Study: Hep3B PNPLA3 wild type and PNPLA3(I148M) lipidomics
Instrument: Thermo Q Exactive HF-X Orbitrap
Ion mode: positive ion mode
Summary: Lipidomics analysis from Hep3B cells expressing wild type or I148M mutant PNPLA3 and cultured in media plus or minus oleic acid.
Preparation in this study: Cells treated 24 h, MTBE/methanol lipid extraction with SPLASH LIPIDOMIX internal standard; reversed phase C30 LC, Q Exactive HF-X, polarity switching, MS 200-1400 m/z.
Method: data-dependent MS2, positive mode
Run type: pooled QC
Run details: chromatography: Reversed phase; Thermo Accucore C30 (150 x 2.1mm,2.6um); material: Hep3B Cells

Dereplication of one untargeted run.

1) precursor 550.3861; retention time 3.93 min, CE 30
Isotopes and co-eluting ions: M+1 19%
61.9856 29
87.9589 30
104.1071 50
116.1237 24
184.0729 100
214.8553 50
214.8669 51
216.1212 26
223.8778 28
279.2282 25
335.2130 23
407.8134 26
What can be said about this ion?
Level 3: LPC 20:1 | C28H56NO7P | [M+H]+.
Assigned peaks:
  104.1071: C5H14NO+
  184.0729: C5H15NO4P+

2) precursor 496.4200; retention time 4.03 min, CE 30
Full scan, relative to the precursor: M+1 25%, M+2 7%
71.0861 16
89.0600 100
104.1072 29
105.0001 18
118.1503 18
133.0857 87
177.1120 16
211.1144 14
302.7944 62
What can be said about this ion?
The ion is C26H58NO7+. Class: Organooxygen compounds.
Assigned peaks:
  71.0861: C5H11+

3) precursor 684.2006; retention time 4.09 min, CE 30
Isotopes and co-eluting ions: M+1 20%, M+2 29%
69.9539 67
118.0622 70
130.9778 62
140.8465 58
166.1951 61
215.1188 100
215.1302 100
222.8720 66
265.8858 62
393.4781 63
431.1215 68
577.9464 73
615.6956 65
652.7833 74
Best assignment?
Unknown.

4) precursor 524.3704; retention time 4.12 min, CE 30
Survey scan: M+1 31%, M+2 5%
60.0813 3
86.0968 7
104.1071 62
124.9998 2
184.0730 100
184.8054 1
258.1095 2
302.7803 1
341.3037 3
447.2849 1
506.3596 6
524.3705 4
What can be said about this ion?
[M+H]+ of LPC 18:0, C26H54NO7P (rule-based lipid annotation). Branching and the place of the chain on the backbone are not determined.
Assigned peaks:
  86.0968: C5H12N+
  104.1071: C5H14NO+
  184.0730: C5H15NO4P+
  524.3705: C26H55NO7P+ (precursor)

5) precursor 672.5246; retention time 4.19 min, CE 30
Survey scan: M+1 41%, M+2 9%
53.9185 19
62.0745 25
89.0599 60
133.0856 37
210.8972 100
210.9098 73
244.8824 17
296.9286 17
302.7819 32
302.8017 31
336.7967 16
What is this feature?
Not annotated.

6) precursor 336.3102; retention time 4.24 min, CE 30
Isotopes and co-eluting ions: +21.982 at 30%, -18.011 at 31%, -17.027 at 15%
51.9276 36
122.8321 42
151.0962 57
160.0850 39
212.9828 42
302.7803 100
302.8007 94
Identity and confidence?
No annotation.

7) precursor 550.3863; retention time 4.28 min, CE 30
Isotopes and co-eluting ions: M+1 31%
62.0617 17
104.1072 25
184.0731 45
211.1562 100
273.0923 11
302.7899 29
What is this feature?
Level 3: LPC 20:1 | C28H56NO7P | [M+H]+.
Assigned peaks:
  104.1072: C5H14NO+
  184.0731: C5H15NO4P+

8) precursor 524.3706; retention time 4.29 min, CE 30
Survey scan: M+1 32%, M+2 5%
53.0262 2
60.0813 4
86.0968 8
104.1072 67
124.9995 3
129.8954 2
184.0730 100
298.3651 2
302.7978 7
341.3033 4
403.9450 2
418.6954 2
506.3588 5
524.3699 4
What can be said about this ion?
LPC 18:0, C26H54NO7P, [M+H]+; lysophosphatidylcholine by its class-specific fragments.
Assigned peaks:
  86.0968: C5H12N+
  104.1072: C5H14NO+
  184.0730: C5H15NO4P+
  524.3699: C26H55NO7P+ (precursor)

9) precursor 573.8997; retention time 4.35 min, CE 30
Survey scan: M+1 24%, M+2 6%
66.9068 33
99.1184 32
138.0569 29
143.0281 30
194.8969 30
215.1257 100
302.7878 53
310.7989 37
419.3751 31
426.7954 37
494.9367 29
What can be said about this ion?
Not annotated.

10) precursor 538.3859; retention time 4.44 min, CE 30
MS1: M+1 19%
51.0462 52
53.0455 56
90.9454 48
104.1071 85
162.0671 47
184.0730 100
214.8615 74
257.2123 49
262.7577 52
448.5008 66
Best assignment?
Lipid: LPC 19:0 (C27H56NO7P, [M+H]+).
Assigned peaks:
  104.1071: C5H14NO+
  162.0671: C10H10O2+•
  184.0730: C5H15NO4P+
  257.2123: C15H29O3+

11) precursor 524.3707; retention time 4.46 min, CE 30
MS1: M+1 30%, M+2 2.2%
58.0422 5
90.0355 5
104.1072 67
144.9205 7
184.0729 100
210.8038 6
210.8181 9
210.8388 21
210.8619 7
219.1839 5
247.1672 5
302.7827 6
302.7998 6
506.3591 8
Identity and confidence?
lysophosphatidylcholine; LPC 18:0; C26H54NO7P; [M+H]+. The spectrum gives chain length, not branching or attachment site.
Assigned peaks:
  104.1072: C5H14NO+
  184.0729: C5H15NO4P+

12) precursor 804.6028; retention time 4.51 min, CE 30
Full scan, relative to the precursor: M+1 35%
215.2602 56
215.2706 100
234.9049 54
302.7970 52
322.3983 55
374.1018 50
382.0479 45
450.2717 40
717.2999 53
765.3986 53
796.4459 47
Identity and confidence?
Unknown.

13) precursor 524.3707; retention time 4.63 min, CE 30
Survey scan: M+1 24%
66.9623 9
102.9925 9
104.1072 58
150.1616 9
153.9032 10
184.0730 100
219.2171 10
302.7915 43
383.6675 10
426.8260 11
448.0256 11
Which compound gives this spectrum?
Lipid: LPC 18:0 (C26H54NO7P, [M+H]+). The spectrum gives chain length, not branching or attachment site.
Assigned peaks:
  104.1072: C5H14NO+
  184.0730: C5H15NO4P+

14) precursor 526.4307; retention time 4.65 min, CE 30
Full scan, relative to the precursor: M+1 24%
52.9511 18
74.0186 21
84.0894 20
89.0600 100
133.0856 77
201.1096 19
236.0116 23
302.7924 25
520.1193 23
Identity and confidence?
No annotation.

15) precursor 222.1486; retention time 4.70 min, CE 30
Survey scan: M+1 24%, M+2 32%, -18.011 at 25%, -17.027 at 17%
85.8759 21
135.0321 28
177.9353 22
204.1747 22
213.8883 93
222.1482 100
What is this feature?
No annotation.

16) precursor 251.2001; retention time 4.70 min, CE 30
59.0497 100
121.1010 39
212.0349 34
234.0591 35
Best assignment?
The ion is C16H27O2+.
Assigned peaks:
  59.0497: C3H7O+ (loss of C13H20O)
  121.1010: C9H13+ (loss of C7H14O2)

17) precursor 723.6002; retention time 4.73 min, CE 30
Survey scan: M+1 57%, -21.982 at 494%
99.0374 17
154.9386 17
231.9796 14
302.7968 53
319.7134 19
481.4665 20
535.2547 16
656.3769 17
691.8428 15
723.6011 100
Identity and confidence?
Not annotated.

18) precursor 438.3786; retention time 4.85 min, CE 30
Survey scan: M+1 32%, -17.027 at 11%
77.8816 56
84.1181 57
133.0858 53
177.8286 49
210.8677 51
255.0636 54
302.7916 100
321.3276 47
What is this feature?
Not annotated.

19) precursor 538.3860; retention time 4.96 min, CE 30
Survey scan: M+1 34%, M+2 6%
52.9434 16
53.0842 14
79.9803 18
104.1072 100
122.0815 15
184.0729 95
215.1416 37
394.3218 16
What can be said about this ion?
lysophosphatidylcholine; LPC 19:0; C27H56NO7P; [M+H]+.
Assigned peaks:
  104.1072: C5H14NO+
  122.0815: C4H12NO3+
  184.0729: C5H15NO4P+

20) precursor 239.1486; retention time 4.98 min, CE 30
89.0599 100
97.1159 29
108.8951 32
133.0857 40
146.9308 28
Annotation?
Ion C10H23O6+, likely [M+H]+ of C10H22O6; structure open.
Possible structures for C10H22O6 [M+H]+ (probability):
  pentaethylene glycol, OCCOCCOCCOCCOCCO: 0.37
  something else: 0.63
Assigned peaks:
  89.0599: C4H9O2+ (loss of C6H14O4)
  133.0857: C6H13O3+ (loss of C4H10O3)

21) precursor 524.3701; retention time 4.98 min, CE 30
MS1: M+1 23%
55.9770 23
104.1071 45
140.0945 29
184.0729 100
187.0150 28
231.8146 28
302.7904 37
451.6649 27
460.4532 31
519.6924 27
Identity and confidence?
Level 3: LPC 18:0 | C26H54NO7P | [M+H]+. The spectrum gives chain length, not branching or attachment site.
Assigned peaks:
  104.1071: C5H14NO+
  184.0729: C5H15NO4P+
  187.0150: C7H8O4P+

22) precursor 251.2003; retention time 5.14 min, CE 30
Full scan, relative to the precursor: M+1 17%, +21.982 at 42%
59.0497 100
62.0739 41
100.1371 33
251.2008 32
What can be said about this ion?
The ion is C16H27O2+.
Assigned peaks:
  59.0497: C3H7O+ (loss of C13H20O)
  251.2008: C16H27O2+ (precursor)

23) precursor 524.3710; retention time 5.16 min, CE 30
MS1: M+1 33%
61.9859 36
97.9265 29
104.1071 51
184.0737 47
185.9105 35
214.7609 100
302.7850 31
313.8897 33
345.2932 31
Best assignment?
Lipid: LPC 18:0 (C26H54NO7P, [M+H]+).
Assigned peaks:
  104.1071: C5H14NO+
  184.0737: C5H15NO4P+

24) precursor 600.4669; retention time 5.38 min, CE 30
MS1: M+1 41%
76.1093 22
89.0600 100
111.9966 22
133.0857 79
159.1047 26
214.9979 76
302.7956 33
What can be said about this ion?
The ion is C30H66NO10+.
Assigned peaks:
  89.0600: C4H9O2+
  133.0857: C6H13O3+
  159.1047: C11H13N+•

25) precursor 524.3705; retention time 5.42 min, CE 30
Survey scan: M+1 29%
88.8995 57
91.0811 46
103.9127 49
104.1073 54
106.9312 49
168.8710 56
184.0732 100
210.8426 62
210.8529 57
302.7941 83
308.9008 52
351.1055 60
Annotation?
[M+H]+ of LPC 18:0, C26H54NO7P (rule-based lipid annotation).
Assigned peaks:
  104.1073: C5H14NO+
  184.0732: C5H15NO4P+

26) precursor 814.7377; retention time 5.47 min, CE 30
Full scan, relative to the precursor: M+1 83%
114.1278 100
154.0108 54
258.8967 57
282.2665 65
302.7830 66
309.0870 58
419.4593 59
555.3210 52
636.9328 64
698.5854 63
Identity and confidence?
Unknown.

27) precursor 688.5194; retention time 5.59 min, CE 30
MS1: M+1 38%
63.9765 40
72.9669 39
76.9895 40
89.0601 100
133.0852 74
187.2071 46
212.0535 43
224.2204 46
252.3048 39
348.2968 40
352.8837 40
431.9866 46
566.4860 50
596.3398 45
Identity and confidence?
No confident match or formula.

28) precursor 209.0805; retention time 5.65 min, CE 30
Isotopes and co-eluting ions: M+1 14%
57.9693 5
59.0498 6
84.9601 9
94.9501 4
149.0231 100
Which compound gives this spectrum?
The ion is C11H13O4+.
Possible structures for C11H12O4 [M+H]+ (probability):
  2-propoxycarbonylbenzoic acid, CCCOC(=O)c1ccccc1C(=O)O: 0.19
  something else: 0.81
Assigned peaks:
  59.0498: C3H7O+ (loss of C8H6O3)
  149.0231: C8H5O3+ (loss of C3H8O)

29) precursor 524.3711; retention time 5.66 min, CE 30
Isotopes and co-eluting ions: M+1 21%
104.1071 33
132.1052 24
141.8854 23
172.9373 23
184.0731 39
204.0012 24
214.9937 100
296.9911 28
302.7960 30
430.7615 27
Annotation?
Fragments are those of a lysophosphatidylcholine. Mass fits LPC 18:0, C26H54NO7P, as [M+H]+.
Assigned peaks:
  104.1071: C5H14NO+
  184.0731: C5H15NO4P+

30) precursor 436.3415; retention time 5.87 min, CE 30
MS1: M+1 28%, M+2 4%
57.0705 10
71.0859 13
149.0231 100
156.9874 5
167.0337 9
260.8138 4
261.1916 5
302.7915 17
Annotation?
Ion C26H46NO4+, likely [M+NH4]+ of C26H42O4; structure open. Class: Benzene and substituted derivatives.
Possible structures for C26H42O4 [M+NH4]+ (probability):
  Dinonyl phthalate, CCCCCCCCCOC(=O)c1ccccc1C(=O)OCCCCCCCCC: 0.11
  Octyl decyl phthalate, CCCCCCCCCCOC(=O)c1ccccc1C(=O)OCCCCCCCC: 0.05
  1-O-heptyl 2-O-undecyl benzene-1,2-dicarboxylate, CCCCCCCCCCCOC(=O)c1ccccc1C(=O)OCCCCCCC: 0.04
  bis(2-ethylheptyl) benzene-1,2-dicarboxylate, CCCCCC(CC)COC(=O)c1ccccc1C(=O)OCC(CC)CCCCC: 0.03
  something else: 0.77
Assigned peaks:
  57.0705: C4H9+
  71.0859: C5H11+
  149.0231: C8H5O3+
  167.0337: C8H7O4+

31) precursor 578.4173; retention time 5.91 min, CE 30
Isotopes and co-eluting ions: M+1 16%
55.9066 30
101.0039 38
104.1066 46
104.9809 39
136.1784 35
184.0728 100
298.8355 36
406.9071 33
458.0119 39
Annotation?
Level 3: LPC 22:1 | C30H60NO7P | [M+H]+.
Assigned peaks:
  104.1066: C5H14NO+
  184.0728: C5H15NO4P+

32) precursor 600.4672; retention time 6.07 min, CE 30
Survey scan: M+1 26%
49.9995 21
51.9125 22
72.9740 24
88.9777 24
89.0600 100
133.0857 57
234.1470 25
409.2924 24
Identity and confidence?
Polidocanol, CCCCCCCCCCCCOCCOCCOCCOCCOCCOCCOCCOCCOCCO or a close isomer (C30H62O10, [M+NH4]+).
Possible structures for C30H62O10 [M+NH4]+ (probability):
  Polidocanol, CCCCCCCCCCCCOCCOCCOCCOCCOCCOCCOCCOCCOCCO: 0.45
  CCCCCCOCCOCCOCCOCCOCCOCCOCCOCCOCCOCCCCCC: 0.10
  CCCCCCCOCCOCCOCCOCCOCCOCCOCCOCCOCCOCCCCC: 0.08
  CCCCCCCCOCCOCCOCCOCCOCCOCCOCCOCCOCCOCCCC: 0.03
  something else: 0.34
Assigned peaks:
  89.0600: C4H9O2+
  133.0857: C6H13O3+

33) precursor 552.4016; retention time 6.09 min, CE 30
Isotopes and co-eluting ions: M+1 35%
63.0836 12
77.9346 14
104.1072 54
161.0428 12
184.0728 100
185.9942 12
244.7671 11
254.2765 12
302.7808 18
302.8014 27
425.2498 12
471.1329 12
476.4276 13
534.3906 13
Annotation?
[M+H]+ of LPC 20:0, C28H58NO7P (rule-based lipid annotation).
Assigned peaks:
  104.1072: C5H14NO+
  184.0728: C5H15NO4P+
